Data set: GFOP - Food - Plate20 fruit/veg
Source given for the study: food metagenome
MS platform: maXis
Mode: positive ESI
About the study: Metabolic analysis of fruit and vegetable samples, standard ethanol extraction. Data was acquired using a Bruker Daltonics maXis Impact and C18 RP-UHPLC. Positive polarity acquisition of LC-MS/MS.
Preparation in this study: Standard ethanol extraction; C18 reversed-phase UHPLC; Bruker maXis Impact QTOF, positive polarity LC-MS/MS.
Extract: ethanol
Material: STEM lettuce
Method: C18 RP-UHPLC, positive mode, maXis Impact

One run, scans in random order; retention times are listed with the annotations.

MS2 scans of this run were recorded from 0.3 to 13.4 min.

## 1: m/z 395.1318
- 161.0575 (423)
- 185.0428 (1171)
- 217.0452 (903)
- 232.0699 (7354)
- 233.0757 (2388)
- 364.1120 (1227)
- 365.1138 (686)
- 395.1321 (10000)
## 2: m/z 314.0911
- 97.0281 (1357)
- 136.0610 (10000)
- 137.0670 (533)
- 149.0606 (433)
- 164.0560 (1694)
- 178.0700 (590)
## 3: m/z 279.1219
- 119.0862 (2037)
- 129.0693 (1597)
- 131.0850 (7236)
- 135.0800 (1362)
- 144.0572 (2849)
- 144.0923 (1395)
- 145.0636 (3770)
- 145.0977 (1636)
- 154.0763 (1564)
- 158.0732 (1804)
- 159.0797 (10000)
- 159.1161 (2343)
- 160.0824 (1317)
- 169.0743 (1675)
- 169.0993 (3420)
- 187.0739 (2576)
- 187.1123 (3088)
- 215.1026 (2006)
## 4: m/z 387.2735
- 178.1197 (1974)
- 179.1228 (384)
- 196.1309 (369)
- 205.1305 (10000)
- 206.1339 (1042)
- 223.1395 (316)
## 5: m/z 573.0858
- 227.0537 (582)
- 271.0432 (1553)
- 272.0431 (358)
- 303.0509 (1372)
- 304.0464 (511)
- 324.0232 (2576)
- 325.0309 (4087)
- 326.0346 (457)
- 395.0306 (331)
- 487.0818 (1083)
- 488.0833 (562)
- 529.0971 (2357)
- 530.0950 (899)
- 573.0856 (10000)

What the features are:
1 (395.1318): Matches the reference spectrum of Syringin. Formula C17H24O9, ion [M+Na]+, structure COc1cc(C=CCO)cc(OC)c1OC1OC(CO)C(O)C(O)C1O. Isomers are not excluded. (Organooxygen compounds). tR 2.7 min.
Peak assignments: 185.0428 C6H10NaO5+ | 232.0699 C11H13NaO4+• | 364.1120 C16H21NaO8+• | 395.1321 C17H24NaO9+ (precursor)
2 (314.0911): [M+H]+, C11H15N5O4S, CS(=O)CC1OC(n2cnc3c(N)ncnc32)C(O)C1O, 5'-Deoxy-5'-(methylsulfinyl)adenosine [level 2]. Class: 5'-deoxyribonucleosides. tR 0.3 min.
Peak assignments: 97.0281 C5H5O2+ | 164.0560 C6H6N5O+
3 (279.1219): Tentative: 11-B,13-Dihydro-lactucin (C15H18O5, [M+H]+), OCC1=CC(=O)C2=C(C)CC(O)C3C(C)C(=O)OC3C12, or a close isomer. (Organoheterocyclic compounds > Lactones). tR 2.9 min.
Peak assignments: 119.0862 C9H11+ | 129.0693 C10H9+ | 131.0850 C10H11+ | 144.0572 C10H8O+• | 144.0923 C11H12+• | 145.0636 C10H9O+ | 158.0732 C11H10O+• | 159.0797 C11H11O+ | 159.1161 C12H15+ | 187.0739 C12H11O2+ | 187.1123 C13H15O+
4 (387.2735): Ion formula C20H36N4NaO2+; adduct and structure open. tR 4.1 min.
Peak assignments: 178.1197 C9H17NNaO+ | 205.1305 C10H18N2NaO+
5 (573.0858): Level 3: C24H22O15 | [M+Na]+ | Quercetin 3-O-malonylglucoside or isomer | OC1C(Oc2c(-c3ccc(O)c(O)c3)oc3cc(O)cc(O)c3c2=O)OC(COC(=O)CC(=O)O)C(O)C1O. tR 3.9 min.
Peak assignments: 303.0509 C15H11O7+ | 324.0232 C15H9NaO7+• | 325.0309 C15H10NaO7+ | 487.0818 C21H20NaO12+ | 529.0971 C23H22NaO13+ | 573.0856 C24H22NaO15+ (precursor)
